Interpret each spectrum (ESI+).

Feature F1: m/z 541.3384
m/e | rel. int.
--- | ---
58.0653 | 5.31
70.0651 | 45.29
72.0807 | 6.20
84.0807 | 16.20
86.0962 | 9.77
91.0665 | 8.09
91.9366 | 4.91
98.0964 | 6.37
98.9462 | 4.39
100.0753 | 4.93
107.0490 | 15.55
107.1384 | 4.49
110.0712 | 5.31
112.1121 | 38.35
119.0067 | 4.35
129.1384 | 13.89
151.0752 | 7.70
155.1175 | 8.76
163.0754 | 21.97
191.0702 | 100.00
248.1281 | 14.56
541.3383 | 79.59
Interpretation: Ion formula C30H45N4O5+; adduct and structure open. Confidence 0.90. Eluted at 3.6 min.

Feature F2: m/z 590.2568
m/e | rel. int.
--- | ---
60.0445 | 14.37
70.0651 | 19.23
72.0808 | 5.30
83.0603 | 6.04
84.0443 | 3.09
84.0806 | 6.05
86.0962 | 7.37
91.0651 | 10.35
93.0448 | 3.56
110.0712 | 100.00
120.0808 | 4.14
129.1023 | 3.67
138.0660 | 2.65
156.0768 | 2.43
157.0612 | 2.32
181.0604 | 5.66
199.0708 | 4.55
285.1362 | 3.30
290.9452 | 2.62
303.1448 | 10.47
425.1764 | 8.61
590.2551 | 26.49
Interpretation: Likely formula C26H35N7O9 ([M+H]+, ion C26H36N7O9+). Likely class: Polypeptides. Confidence 0.92. Eluted at 3.6 min.
Structure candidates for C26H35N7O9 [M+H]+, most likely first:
CC(NC(=O)C(NC(=O)C(N)CC(=O)O)C(C)O)C(=O)NC(Cc1cnc[nH]1)C(=O)NC(Cc1ccccc1)C(=O)O (in silico) 0.04
CC(NC(=O)C(CCC(=O)O)NC(=O)C(N)CO)C(=O)NC(Cc1cnc[nH]1)C(=O)NC(Cc1ccccc1)C(=O)O (in silico) 0.03
CC(NC(=O)C(CO)NC(=O)C(N)CCC(=O)O)C(=O)NC(Cc1cnc[nH]1)C(=O)NC(Cc1ccccc1)C(=O)O (in silico) 0.03
not listed 0.90

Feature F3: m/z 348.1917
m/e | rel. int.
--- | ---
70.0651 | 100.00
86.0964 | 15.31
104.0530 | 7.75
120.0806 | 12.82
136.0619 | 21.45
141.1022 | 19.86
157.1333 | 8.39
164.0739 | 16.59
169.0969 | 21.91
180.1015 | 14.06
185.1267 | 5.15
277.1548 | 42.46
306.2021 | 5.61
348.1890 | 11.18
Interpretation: Likely formula C18H25N3O4 ([M+H]+, ion C18H26N3O4+). Confidence 0.98. Eluted at 4.2 min.
Structure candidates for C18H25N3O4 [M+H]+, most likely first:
COC(=O)C(Cc1ccccc1)NC(=O)C1CCCN1C(=O)C(C)N (in silico) 0.24
not listed 0.76

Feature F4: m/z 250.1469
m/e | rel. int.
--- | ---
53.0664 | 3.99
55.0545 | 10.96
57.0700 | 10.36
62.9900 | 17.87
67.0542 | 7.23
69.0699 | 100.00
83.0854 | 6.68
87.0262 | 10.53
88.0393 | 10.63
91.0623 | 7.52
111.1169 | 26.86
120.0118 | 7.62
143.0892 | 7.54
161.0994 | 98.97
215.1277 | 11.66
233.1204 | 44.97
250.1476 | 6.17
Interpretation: Likely formula C11H23NO3S ([M+H]+, ion C11H24NO3S+). Confidence 0.91. Eluted at 4.4 min.
Structure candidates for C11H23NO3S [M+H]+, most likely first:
2-amino-3-(8-hydroxyoctylsulfanyl)propanoic acid, NC(CSCCCCCCCCO)C(=O)O 0.12
CCCCCC(O)CCSCC(N)C(=O)O (in silico) 0.05
CCCCCCC(O)CSCC(N)C(=O)O (in silico) 0.03
not listed 0.80

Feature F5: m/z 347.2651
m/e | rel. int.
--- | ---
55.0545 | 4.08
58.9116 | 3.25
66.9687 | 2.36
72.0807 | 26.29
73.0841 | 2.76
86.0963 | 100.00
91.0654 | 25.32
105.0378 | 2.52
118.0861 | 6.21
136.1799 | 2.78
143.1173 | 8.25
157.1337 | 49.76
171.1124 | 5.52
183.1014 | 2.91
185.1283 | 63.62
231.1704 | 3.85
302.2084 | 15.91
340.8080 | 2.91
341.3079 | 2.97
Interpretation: Ion formula C16H35N4O4+; adduct and structure open. Confidence 0.95. Eluted at 3.7 min.

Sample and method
Sample origin: Mus musculus
Mass spectrometer: Q Exactive
Preparation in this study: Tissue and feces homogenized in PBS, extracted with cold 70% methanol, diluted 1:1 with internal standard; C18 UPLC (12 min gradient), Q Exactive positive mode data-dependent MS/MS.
Material: cecum
Extract: 70% methanol
Genotype: wild type
Study: BAAT knockout mouse metabolome
Repository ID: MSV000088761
